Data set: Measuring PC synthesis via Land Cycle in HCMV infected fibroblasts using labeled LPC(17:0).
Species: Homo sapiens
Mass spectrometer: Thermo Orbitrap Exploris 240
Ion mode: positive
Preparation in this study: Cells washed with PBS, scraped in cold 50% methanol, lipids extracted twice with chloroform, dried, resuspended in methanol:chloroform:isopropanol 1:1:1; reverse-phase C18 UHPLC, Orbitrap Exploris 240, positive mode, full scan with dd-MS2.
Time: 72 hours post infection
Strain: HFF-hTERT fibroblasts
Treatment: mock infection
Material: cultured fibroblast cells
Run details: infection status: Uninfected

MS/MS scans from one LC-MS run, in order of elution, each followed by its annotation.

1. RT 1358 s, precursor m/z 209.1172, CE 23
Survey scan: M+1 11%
- 209.117: 1000 [precursor]
- 135.080: 728 [C9H11O+ loss of C3H6O2]
- 154.908: 17
- 175.805: 17
Result: The ion is C12H17O3+.

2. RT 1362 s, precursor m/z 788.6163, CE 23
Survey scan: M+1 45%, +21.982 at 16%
- 184.073: 1000 [C5H15NO4P+]
- 788.615: 191 [precursor]
- 228.969: 65
- 414.910: 51
- 185.078: 46
- 306.998: 45
- 339.200: 44
- 190.824: 42
Result: [M+H]+ of PC 36:1, C44H86NO8P (rule-based lipid annotation).

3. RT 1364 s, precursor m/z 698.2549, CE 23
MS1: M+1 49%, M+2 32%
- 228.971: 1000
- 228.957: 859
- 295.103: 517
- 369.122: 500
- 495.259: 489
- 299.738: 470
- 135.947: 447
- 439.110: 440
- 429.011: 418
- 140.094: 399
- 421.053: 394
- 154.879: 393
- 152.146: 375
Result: No annotation.

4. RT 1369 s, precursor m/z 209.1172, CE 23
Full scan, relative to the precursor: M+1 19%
- 209.117: 1000 [precursor]
- 135.080: 851 [C9H11O+ loss of C3H6O2]
- 105.119: 22
- 110.067: 19
- 61.998: 18
- 154.078: 18
Result: The ion is C12H17O3+.
Structure candidates for C12H16O3 [M+H]+, most likely first: ethyl 2-(4-methoxyphenyl)propanoate, CCOC(=O)C(C)c1ccc(OC)cc1, p=0.14; not listed, p=0.86

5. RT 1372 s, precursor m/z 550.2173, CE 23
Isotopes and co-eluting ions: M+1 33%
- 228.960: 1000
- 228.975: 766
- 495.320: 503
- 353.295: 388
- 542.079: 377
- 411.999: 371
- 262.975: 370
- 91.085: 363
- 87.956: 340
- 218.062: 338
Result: Unknown.

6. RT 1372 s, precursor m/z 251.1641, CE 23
- 251.164: 1000 [precursor]
- 135.081: 481 [C9H11O+]
- 228.968: 185
- 75.044: 154 [C3H7O2+]
Result: The ion is C15H23O3+.

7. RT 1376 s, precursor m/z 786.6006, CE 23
- 184.074: 1000 [C5H15NO4P+]
- 689.867: 533
- 594.290: 477
- 328.983: 444
- 401.457: 398
- 279.351: 375
- 425.512: 375
Result: Lipid: PC 36:2 (C44H84NO8P, [M+H]+). Only the total of carbons and double bonds is known.

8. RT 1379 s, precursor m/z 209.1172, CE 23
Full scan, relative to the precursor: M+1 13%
- 209.117: 1000 [precursor]
- 135.080: 718 [C9H11O+ loss of C3H6O2]
- 99.915: 17
- 155.029: 17
Result: The ion is C12H17O3+.

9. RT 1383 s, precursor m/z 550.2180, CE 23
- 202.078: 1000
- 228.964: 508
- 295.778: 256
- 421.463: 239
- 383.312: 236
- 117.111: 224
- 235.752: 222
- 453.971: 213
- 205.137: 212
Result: No annotation.

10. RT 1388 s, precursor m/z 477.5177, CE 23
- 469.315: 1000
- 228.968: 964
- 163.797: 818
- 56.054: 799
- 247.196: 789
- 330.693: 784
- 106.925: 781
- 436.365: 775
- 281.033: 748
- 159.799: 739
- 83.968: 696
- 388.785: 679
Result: Not annotated.

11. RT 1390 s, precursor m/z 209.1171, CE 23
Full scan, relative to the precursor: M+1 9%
- 209.117: 1000 [precursor]
- 135.080: 683 [C9H11O+ loss of C3H6O2]
- 95.931: 23
- 77.871: 19
Result: The ion is C12H17O3+.

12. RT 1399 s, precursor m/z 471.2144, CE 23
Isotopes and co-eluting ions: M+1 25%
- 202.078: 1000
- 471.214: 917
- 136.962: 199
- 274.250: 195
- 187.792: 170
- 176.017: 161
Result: No confident match or formula.

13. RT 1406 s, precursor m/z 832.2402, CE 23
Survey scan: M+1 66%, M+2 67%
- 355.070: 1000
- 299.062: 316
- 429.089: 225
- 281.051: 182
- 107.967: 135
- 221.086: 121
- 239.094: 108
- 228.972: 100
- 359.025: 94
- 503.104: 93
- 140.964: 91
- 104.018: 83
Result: Not annotated.

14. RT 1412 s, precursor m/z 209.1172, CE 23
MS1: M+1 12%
- 209.117: 1000 [precursor]
- 135.080: 700 [C9H11O+ loss of C3H6O2]
- 62.908: 26
- 207.192: 26
- 188.833: 24
- 199.010: 23
- 71.963: 22
Result: The ion is C12H17O3+.
Structure candidates for C12H16O3 [M+H]+, most likely first: ethyl 2-(4-methoxyphenyl)propanoate, CCOC(=O)C(C)c1ccc(OC)cc1, p=0.10; not listed, p=0.90

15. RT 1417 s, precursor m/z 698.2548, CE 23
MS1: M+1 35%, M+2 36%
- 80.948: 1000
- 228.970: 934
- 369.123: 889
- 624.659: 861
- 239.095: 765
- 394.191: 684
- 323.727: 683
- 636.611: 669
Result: No confident match or formula.

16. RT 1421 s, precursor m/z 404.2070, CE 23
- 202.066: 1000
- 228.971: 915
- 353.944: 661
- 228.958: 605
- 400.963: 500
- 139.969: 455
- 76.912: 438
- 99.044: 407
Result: Unassigned.

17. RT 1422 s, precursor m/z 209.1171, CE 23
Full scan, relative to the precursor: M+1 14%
- 209.117: 1000 [precursor]
- 135.080: 630 [C9H11O+ loss of C3H6O2]
- 142.900: 22
- 184.844: 21
Result: The ion is C12H17O3+.

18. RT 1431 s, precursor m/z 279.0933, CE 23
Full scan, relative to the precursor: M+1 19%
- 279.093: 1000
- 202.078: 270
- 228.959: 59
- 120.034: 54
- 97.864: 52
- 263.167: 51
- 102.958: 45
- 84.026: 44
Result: No confident match or formula.
